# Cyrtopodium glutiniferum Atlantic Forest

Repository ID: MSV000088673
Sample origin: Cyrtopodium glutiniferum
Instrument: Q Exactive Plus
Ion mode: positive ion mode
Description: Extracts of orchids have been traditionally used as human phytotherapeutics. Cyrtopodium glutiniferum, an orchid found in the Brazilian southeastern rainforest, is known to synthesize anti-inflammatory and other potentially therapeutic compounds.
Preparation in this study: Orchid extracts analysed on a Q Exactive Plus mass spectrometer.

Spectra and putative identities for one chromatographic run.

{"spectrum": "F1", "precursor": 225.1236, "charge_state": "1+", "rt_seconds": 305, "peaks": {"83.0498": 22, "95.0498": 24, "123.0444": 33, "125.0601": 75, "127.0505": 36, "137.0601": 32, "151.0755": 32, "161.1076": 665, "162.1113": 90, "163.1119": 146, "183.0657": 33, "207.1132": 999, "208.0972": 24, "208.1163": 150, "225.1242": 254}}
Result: C11H17N2O3+; most likely C11H16N2O3 as [M+H]+. No structure assigned. Confidence 0.88.
Fragment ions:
125.0601 C7H9O2+ (C4H8N2O lost)
161.1076 C10H13N2+ (CH2O2 + H2O lost)
207.1132 C11H15N2O2+ (H2O lost)
225.1242 precursor

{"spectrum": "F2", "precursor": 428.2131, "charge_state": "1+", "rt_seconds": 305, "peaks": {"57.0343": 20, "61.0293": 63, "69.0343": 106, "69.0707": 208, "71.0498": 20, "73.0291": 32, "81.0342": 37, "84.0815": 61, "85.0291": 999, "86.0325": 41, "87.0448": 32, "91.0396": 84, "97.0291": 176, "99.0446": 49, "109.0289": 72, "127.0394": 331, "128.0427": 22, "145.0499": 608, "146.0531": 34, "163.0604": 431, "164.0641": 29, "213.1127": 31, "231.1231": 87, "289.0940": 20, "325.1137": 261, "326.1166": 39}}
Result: C17H34NO11+; most likely C17H30O11 as [M+NH4]+. No structure assigned. Confidence 0.98.
Chance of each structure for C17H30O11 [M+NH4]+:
CC(C)=CCOC1OC(COC2OC(CO)C(O)C(O)C2O)C(O)C(O)C1O (0.35)
Lentztrehalose B, CC(C)=CCOC1C(CO)OC(OC2OC(CO)C(O)C(O)C2O)C(O)C1O (0.03)
something else (0.62)
Fragment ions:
61.0293 C2H5O2+
69.0343 C4H5O+
69.0707 C5H9+
85.0291 C4H5O2+
91.0396 C3H7O3+
97.0291 C5H5O2+
99.0446 C5H7O2+
109.0289 C6H5O2+
127.0394 C6H7O3+
145.0499 C6H9O4+
163.0604 C6H11O5+
231.1231 C11H19O5+ (C6H15NO6 lost)
325.1137 C12H21O10+ (C5H13NO lost)

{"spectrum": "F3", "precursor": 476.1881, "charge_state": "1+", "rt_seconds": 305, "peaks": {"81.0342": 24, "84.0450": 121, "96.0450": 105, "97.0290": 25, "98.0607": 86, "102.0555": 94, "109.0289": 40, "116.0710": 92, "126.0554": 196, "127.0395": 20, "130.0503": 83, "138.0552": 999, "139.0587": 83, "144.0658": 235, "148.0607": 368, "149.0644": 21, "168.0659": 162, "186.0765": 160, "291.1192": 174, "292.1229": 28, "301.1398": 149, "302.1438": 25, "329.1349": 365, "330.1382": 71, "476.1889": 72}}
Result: [M+H]+ of C19H29N3O11. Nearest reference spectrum (anNAM)-Ae, CC(=O)NC1C2OCC(O2)C(O)C1OC(C)C(=O)NC(C)C(=O)NC(CCC(=O)O)C(=O)O; the fit is partial, so an isomer is as likely.
Fragment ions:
98.0607 C5H8NO+
102.0555 C4H8NO2+
116.0710 C5H10NO2+
126.0554 C6H8NO2+
130.0503 C5H8NO3+
138.0552 C7H8NO2+
144.0658 C6H10NO3+
148.0607 C5H10NO4+
168.0659 C8H10NO3+
186.0765 C8H12NO4+
301.1398 C13H21N2O6+ (C6H9NO5 lost)
329.1349 C14H21N2O7+ (C5H9NO4 lost)
476.1889 precursor

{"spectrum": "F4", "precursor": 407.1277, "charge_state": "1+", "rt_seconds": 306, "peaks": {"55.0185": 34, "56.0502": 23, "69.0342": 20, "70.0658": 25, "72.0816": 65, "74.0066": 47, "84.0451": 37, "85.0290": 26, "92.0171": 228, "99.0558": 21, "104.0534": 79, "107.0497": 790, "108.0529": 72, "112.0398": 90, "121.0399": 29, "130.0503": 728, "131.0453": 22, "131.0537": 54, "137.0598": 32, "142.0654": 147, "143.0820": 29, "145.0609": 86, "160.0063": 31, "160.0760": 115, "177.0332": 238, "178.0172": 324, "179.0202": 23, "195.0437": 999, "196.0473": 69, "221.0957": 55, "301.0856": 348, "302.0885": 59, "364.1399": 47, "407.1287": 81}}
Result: C19H23N2O6S+; most likely C19H22N2O6S as [M+H]+. No structure assigned. Confidence 0.94.
Fragment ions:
72.0816 C4H10N+
74.0066 C2H4NS+
92.0171 C2H6NOS+
104.0534 C4H10NS+
107.0497 C7H7O+
112.0398 C5H6NO2+
130.0503 C5H8NO3+
142.0654 C10H8N+
145.0609 C5H9N2O3+
160.0760 C10H10NO+
177.0332 C5H9N2O3S+
178.0172 C5H8NO4S+
195.0437 C5H11N2O4S+
221.0957 C8H17N2O3S+ (C11H6O3 lost)
301.0856 C12H17N2O5S+ (C7H6O lost)
407.1287 precursor

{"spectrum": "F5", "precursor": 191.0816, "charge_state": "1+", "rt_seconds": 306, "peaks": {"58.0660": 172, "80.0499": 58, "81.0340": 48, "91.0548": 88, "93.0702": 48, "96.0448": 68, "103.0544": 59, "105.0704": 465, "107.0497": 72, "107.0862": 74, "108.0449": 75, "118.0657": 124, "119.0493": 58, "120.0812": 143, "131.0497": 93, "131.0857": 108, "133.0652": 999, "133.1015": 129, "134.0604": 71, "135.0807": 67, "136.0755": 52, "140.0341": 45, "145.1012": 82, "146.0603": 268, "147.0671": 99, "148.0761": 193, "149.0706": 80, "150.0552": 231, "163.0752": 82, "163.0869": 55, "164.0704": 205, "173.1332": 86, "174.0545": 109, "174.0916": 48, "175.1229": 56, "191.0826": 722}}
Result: Composition C10H11N2O2+; not identified further. Confidence 0.93.
Fragment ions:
80.0499 C5H6N+ (C5H5NO2 lost)
81.0340 C5H5O+ (C5H6N2O lost)
91.0548 C7H7+ (C3H4N2O2 lost)
93.0702 C7H9+ (C3H2N2O2 lost)
96.0448 C5H6NO+ (C5H5NO lost)
103.0544 C8H7+ (C2H4N2O2 lost)
105.0704 C8H9+ (C2H2N2O2 lost)
107.0497 C7H7O+ (C3H4N2O lost)
107.0862 C8H11+ (C2N2O2 lost)
108.0449 C6H6NO+ (C4H5NO lost)
118.0657 C8H8N+ (C2H3NO2 lost)
119.0493 C8H7O+ (C2H4N2O lost)
120.0812 C8H10N+ (C2HNO2 lost)
131.0497 C9H7O+ (CH4N2O lost)
133.0652 C9H9O+ (CH2N2O lost)
134.0604 C8H8NO+ (C2H3NO lost)
135.0807 C9H11O+ (CN2O lost)
136.0755 C8H10NO+ (C2HNO lost)
146.0603 C9H8NO+ (CH3NO lost)
148.0761 C9H10NO+ (HNCO lost)
149.0706 C8H9N2O+ (C2H2O lost)
150.0552 C8H8NO2+ (C2H3N lost)
163.0869 C9H11N2O+ (CO lost)
164.0704 C9H10NO2+ (HCN lost)
191.0826 precursor

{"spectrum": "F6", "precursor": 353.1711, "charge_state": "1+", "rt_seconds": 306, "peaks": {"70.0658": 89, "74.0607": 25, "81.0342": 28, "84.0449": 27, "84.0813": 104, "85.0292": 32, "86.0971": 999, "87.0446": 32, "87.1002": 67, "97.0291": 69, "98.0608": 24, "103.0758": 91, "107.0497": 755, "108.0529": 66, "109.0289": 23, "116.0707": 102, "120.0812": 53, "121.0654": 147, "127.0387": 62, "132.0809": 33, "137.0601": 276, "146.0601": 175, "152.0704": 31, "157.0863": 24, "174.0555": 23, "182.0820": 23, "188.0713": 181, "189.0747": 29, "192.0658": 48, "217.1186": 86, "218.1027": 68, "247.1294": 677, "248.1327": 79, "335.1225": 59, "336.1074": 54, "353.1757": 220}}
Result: Best ion formula, uncertain: C17H25N2O6+. Confidence 0.65.
Fragment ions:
70.0658 C4H8N+
84.0813 C5H10N+
86.0971 C5H12N+
97.0291 C5H5O2+
103.0758 C5H11O2+
107.0497 C7H7O+
116.0707 C5H10NO2+
120.0812 C8H10N+
121.0654 C8H9O+
127.0387 C6H7O3+
137.0601 C8H9O2+
146.0601 C9H8NO+
188.0713 C11H10NO2+ (C6H15NO4 lost)
192.0658 C10H10NO3+ (C7H15NO3 lost)
217.1186 C9H17N2O4+ (C8H8O2 lost)
218.1027 C9H16NO5+ (C8H9NO lost)
247.1294 C10H19N2O5+ (C7H6O lost)
353.1757 precursor

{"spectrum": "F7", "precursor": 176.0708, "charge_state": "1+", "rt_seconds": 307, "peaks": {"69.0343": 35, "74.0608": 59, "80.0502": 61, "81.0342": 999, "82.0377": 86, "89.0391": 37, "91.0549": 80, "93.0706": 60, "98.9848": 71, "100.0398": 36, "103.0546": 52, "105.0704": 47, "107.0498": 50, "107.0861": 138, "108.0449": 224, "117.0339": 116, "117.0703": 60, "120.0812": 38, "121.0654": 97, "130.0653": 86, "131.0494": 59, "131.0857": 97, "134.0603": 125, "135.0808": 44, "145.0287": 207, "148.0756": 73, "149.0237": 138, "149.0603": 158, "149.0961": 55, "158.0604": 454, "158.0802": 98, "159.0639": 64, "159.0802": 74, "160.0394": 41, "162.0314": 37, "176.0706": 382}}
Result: Composition C10H10NO2+; not identified further. Possibly formed in the source. Confidence 1.00.
Fragment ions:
80.0502 C5H6N+ (C5H4O2 lost)
81.0342 C5H5O+ (C5H5NO lost)
91.0549 C7H7+ (C3H3NO2 lost)
93.0706 C7H9+ (C3HNO2 lost)
103.0546 C8H7+ (C2H3NO2 lost)
105.0704 C8H9+ (C2HNO2 lost)
107.0498 C7H7O+ (C3H3NO lost)
108.0449 C6H6NO+ (C4H4O lost)
117.0339 C8H5O+ (C2H5NO lost)
117.0703 C9H9+ (CHNO2 lost)
121.0654 C8H9O+ (C2HNO lost)
130.0653 C9H8N+ (CH2O2 lost)
131.0494 C9H7O+ (CH3NO lost)
134.0603 C8H8NO+ (C2H2O lost)
145.0287 C9H5O2+ (CH5N lost)
148.0756 C9H10NO+ (CO lost)
149.0603 C9H9O2+ (HCN lost)
158.0604 C10H8NO+ (H2O lost)
160.0394 C9H6NO2+ (CH4 lost)
176.0706 precursor

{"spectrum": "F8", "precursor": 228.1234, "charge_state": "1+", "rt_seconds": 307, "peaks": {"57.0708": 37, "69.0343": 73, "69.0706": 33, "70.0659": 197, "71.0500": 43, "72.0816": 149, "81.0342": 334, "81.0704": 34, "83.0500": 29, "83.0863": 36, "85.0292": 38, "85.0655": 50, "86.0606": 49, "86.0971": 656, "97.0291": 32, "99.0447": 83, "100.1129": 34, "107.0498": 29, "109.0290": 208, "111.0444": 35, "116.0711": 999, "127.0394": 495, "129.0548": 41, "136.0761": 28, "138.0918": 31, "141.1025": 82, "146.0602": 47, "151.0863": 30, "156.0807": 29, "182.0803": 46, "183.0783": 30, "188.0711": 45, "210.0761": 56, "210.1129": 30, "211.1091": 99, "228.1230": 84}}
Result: C11H18NO4+; most likely C11H17NO4 as [M+H]+. No structure assigned. Likely class: Carboxylic acids and derivatives. Confidence 0.84.
Fragment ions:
69.0343 C4H5O+ (C7H13NO3 lost)
70.0659 C4H8N+ (C7H10O4 lost)
71.0500 C4H7O+ (C7H11NO3 lost)
72.0816 C4H10N+ (C7H8O4 lost)
81.0342 C5H5O+ (C6H13NO3 lost)
85.0655 C5H9O+ (C6H9NO3 lost)
86.0606 C4H8NO+ (C7H10O3 lost)
86.0971 C5H12N+ (C6H6O4 lost)
99.0447 C5H7O2+ (C6H11NO2 lost)
109.0290 C6H5O2+ (C5H13NO2 lost)
116.0711 C5H10NO2+ (C6H8O2 lost)
127.0394 C6H7O3+ (C5H11NO lost)
129.0548 C6H9O3+ (C5H9NO lost)
146.0602 C9H8NO+ (C2H10O3 lost)
228.1230 precursor

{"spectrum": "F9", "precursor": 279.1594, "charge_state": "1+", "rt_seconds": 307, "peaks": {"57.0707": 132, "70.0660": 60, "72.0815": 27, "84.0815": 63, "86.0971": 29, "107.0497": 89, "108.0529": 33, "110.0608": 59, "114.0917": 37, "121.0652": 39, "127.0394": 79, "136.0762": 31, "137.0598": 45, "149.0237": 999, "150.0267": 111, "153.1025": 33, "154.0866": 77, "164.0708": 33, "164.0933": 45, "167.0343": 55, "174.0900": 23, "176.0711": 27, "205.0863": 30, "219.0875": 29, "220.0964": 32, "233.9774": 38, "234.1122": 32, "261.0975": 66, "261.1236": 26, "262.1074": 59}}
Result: C16H23O4+; most likely C16H22O4 as [M+H]+. No structure assigned. Confidence 0.91.
Chance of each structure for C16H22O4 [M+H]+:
Dibutyl phthalate, CCCCOC(=O)c1ccccc1C(=O)OCCCC (0.25)
Octyl hydrogen phthalate, CCCCCCCCOC(=O)c1ccccc1C(=O)O (0.08)
Diisobutyl phthalate, CC(C)COC(=O)c1ccccc1C(=O)OCC(C)C (0.05)
Butyl isobutyl phthalate, CCCCOC(=O)c1ccccc1C(=O)OCC(C)C (0.03)
something else (0.59)
Fragment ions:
57.0707 C4H9+
107.0497 C7H7O+ (C9H16O3 lost)
127.0394 C6H7O3+ (C10H16O lost)
137.0598 C8H9O2+ (C8H14O2 lost)
149.0237 C8H5O3+ (C8H18O lost)
167.0343 C8H7O4+ (C8H16 lost)

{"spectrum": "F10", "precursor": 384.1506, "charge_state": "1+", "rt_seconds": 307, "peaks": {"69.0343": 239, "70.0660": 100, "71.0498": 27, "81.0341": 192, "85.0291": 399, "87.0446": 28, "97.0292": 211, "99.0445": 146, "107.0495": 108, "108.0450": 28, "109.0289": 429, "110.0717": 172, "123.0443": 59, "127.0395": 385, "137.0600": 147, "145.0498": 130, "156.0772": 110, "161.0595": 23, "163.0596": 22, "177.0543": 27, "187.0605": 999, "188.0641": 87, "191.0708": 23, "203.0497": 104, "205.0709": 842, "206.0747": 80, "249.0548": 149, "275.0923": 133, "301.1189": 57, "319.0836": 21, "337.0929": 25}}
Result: C14H26NO11+; most likely C14H22O11 as [M+NH4]+. No structure assigned. Confidence 0.93.
Fragment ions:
69.0343 C4H5O+
81.0341 C5H5O+
85.0291 C4H5O2+
97.0292 C5H5O2+
99.0445 C5H7O2+
107.0495 C7H7O+
109.0289 C6H5O2+
123.0443 C7H7O2+
127.0395 C6H7O3+
137.0600 C8H9O2+
145.0498 C6H9O4+
187.0605 C8H11O5+ (C6H15NO6 lost)
205.0709 C8H13O6+ (C6H13NO5 lost)

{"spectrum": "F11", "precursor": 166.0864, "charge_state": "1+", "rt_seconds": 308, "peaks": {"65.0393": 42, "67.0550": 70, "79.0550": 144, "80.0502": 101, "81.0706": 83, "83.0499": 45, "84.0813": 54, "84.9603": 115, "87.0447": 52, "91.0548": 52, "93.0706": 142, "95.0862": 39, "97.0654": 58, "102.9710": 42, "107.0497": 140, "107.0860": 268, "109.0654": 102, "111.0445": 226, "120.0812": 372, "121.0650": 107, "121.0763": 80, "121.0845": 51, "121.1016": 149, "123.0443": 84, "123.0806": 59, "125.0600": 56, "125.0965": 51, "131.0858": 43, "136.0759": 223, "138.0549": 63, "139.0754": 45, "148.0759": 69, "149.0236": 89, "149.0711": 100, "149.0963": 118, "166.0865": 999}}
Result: Composition C9H12NO2+; not identified further. Confidence 1.00.
Fragment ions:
65.0393 C5H5+ (C4H7NO2 lost)
67.0550 C5H7+ (C4H5NO2 lost)
79.0550 C6H7+ (C3H5NO2 lost)
80.0502 C5H6N+ (C4H6O2 lost)
81.0706 C6H9+ (C3H3NO2 lost)
83.0499 C5H7O+ (C4H5NO lost)
84.0813 C5H10N+ (C4H2O2 lost)
87.0447 C4H7O2+ (C5H5N lost)
91.0548 C7H7+ (C2H5NO2 lost)
93.0706 C7H9+ (C2H3NO2 lost)
95.0862 C7H11+ (C2HNO2 lost)
97.0654 C6H9O+ (C3H3NO lost)
107.0497 C7H7O+ (C2H5NO lost)
107.0860 C8H11+ (CHNO2 lost)
109.0654 C7H9O+ (C2H3NO lost)
111.0445 C6H7O2+ (C3H5N lost)
120.0812 C8H10N+ (CH2O2 lost)
121.0650 C8H9O+ (CH3NO lost)
123.0443 C7H7O2+ (C2H5N lost)
123.0806 C8H11O+ (HNCO lost)
125.0600 C7H9O2+ (C2H3N lost)
136.0759 C8H10NO+ (CH2O lost)
138.0549 C7H8NO2+ (C2H4 lost)
139.0754 C8H11O2+ (HCN lost)
148.0759 C9H10NO+ (H2O lost)
166.0865 precursor

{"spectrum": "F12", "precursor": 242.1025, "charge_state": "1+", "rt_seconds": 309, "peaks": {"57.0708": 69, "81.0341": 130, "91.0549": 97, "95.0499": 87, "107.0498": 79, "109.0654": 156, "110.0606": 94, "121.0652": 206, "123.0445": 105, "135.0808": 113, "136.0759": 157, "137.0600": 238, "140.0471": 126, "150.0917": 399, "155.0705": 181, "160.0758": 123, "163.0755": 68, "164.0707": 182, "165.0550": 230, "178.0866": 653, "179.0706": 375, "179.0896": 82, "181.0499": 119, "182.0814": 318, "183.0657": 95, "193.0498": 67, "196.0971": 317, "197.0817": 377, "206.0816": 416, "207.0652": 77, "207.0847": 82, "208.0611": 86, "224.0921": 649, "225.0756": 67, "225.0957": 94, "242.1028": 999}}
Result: C11H16NO5+; most likely C11H15NO5 as [M+H]+. No structure assigned. Confidence 0.84.
Fragment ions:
57.0708 C4H9+ (C7H7NO5 lost)
81.0341 C5H5O+ (C6H11NO4 lost)
91.0549 C7H7+ (C4H9NO5 lost)
95.0499 C6H7O+ (C5H9NO4 lost)
107.0498 C7H7O+ (C4H9NO4 lost)
109.0654 C7H9O+ (C4H7NO4 lost)
110.0606 C6H8NO+ (C5H8O4 lost)
121.0652 C8H9O+ (C3H7NO4 lost)
123.0445 C7H7O2+ (C4H9NO3 lost)
135.0808 C9H11O+ (C2H5NO4 lost)
136.0759 C8H10NO+ (C3H6O4 lost)
137.0600 C8H9O2+ (C3H7NO3 lost)
140.0471 C7H8O3+•
150.0917 C9H12NO+ (C2H4O4 lost)
155.0705 C8H11O3+ (C3H5NO2 lost)
160.0758 C10H10NO+ (CH6O4 lost)
163.0755 C10H11O2+ (CH5NO3 lost)
164.0707 C9H10NO2+ (C2H6O3 lost)
165.0550 C9H9O3+ (C2H7NO2 lost)
178.0866 C10H12NO2+ (CH2O2 + H2O lost)
179.0706 C10H11O3+ (CH5NO2 lost)
181.0499 C9H9O4+ (C2H7NO lost)
182.0814 C9H12NO3+ (C2H4O2 lost)
183.0657 C9H11O4+ (C2H5NO lost)
193.0498 C10H9O4+ (CH7NO lost)
196.0971 C10H14NO3+ (CH2O2 lost)
197.0817 C10H13O4+ (CH3NO lost)
206.0816 C11H12NO3+ (2 H2O lost)
207.0652 C11H11O4+ (H2O + NH3 lost)
208.0611 C10H10NO4+ (CH6O lost)
224.0921 C11H14NO4+ (H2O lost)
242.1028 precursor

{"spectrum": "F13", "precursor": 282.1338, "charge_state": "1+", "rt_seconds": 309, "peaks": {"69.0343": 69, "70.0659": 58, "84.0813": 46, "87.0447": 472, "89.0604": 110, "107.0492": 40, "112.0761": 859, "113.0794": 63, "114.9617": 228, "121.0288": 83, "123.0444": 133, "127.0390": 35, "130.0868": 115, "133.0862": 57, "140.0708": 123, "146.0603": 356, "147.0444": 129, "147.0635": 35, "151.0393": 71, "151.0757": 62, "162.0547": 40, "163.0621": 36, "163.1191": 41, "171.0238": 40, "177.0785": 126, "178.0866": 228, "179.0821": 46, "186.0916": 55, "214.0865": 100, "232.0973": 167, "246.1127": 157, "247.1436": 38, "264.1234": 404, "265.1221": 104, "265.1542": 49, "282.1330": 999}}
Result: Not annotated.

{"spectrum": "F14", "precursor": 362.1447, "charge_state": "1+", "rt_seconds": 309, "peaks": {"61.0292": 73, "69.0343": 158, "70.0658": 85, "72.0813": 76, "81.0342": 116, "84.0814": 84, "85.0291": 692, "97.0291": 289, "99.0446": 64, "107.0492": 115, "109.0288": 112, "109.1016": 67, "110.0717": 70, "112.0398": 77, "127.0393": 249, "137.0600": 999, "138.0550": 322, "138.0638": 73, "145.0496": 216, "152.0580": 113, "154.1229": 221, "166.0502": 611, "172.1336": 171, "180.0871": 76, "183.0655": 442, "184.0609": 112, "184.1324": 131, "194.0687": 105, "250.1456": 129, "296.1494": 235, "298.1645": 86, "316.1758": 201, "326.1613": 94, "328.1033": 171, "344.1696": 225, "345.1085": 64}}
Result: Composition C15H24NO9+; not identified further. Confidence 1.00.
Fragment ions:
61.0292 C2H5O2+
69.0343 C4H5O+
81.0342 C5H5O+
85.0291 C4H5O2+
97.0291 C5H5O2+
99.0446 C5H7O2+
107.0492 C7H7O+
109.0288 C6H5O2+
109.1016 C8H13+
127.0393 C6H7O3+
137.0600 C8H9O2+
145.0496 C6H9O4+
154.1229 C9H16NO+
166.0502 C8H8NO3+ (C7H16O6 lost)
172.1336 C9H18NO2+ (C6H6O7 lost)
180.0871 C6H14NO5+ (C9H10O4 lost)
183.0655 C9H11O4+ (C6H13NO5 lost)
184.0609 C8H10NO4+ (C7H14O5 lost)
250.1456 C14H20NO3+ (CH4O6 lost)
328.1033 C14H18NO8+ (CH6O lost)

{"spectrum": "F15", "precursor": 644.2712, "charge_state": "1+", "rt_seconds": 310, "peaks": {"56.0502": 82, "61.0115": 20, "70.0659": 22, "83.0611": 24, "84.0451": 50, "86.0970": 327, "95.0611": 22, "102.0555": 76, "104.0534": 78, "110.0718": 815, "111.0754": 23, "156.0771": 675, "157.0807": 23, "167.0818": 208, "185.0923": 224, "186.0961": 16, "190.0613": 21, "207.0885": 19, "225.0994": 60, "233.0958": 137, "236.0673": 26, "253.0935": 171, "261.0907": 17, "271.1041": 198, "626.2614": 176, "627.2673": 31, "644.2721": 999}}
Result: C26H42N7O10S+; most likely C26H41N7O10S as [M+H]+. No structure assigned. Likely class: Carboxylic acids and derivatives. Confidence 0.99.
Fragment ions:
56.0502 C3H6N+
84.0451 C4H6NO+
86.0970 C5H12N+
102.0555 C4H8NO2+
104.0534 C4H10NS+
110.0718 C5H8N3+
156.0771 C6H10N3O2+
167.0818 C8H11N2O2+
185.0923 C8H13N2O3+
225.0994 C9H13N4O3+
626.2614 C26H40N7O9S+ (H2O lost)
644.2721 precursor

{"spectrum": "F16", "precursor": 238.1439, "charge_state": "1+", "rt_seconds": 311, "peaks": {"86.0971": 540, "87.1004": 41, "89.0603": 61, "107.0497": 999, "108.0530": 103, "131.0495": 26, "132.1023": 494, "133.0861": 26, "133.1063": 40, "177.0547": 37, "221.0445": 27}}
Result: C13H20NO3+; most likely C13H19NO3 as [M+H]+. No structure assigned. Confidence 0.99.
Fragment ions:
86.0971 C5H12N+ (C8H8O3 lost)
107.0497 C7H7O+ (C6H13NO2 lost)
132.1023 C6H14NO2+ (C7H6O lost)

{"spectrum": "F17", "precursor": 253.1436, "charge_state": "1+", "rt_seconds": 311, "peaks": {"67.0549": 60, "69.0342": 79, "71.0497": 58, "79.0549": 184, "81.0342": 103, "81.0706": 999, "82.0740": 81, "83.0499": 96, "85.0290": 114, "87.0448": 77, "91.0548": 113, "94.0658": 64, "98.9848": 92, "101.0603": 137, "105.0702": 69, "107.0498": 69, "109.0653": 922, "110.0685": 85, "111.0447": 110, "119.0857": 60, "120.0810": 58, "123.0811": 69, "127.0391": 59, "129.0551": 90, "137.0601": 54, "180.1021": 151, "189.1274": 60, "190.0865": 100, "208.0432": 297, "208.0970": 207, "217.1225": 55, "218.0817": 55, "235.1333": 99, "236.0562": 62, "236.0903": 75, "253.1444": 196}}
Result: Composition C14H21O4+; not identified further. Confidence 1.00.
Fragment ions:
67.0549 C5H7+ (C9H14O4 lost)
69.0342 C4H5O+ (C10H16O3 lost)
71.0497 C4H7O+ (C10H14O3 lost)
79.0549 C6H7+ (C8H14O4 lost)
81.0342 C5H5O+ (C9H16O3 lost)
81.0706 C6H9+ (C8H12O4 lost)
83.0499 C5H7O+ (C9H14O3 lost)
85.0290 C4H5O2+ (C10H16O2 lost)
87.0448 C4H7O2+ (C10H14O2 lost)
91.0548 C7H7+ (C7H14O4 lost)
101.0603 C5H9O2+ (C9H12O2 lost)
105.0702 C8H9+ (C6H12O4 lost)
107.0498 C7H7O+ (C7H14O3 lost)
109.0653 C7H9O+ (C7H12O3 lost)
111.0447 C6H7O2+ (C8H14O2 lost)
119.0857 C9H11+ (C5H10O4 lost)
123.0811 C8H11O+ (C6H10O3 lost)
127.0391 C6H7O3+ (C8H14O lost)
129.0551 C6H9O3+ (C8H12O lost)
137.0601 C8H9O2+ (C6H12O2 lost)
189.1274 C13H17O+ (CH2O2 + H2O lost)
217.1225 C14H17O2+ (2 H2O lost)
235.1333 C14H19O3+ (H2O lost)
253.1444 precursor

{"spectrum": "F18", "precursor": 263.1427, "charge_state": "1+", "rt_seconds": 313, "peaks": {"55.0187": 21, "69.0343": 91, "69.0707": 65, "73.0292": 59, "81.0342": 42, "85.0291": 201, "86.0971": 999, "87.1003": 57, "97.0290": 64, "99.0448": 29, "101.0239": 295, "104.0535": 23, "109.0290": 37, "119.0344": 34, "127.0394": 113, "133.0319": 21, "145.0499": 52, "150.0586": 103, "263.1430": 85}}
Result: C11H23N2O3S+; most likely C11H22N2O3S as [M+H]+. No structure assigned. Confidence 0.88.
Fragment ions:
69.0343 C4H5O+ (C7H18N2O2S lost)
69.0707 C5H9+ (C6H14N2O3S lost)
73.0292 C3H5O2+ (C8H18N2OS lost)
81.0342 C5H5O+ (C6H18N2O2S lost)
85.0291 C4H5O2+ (C7H18N2OS lost)
86.0971 C5H12N+ (C6H11NO3S lost)
97.0290 C5H5O2+ (C6H18N2OS lost)
101.0239 C4H5O3+ (C7H18N2S lost)
127.0394 C6H7O3+ (C5H16N2S lost)
150.0586 C5H12NO2S+ (C6H11NO lost)
263.1430 precursor
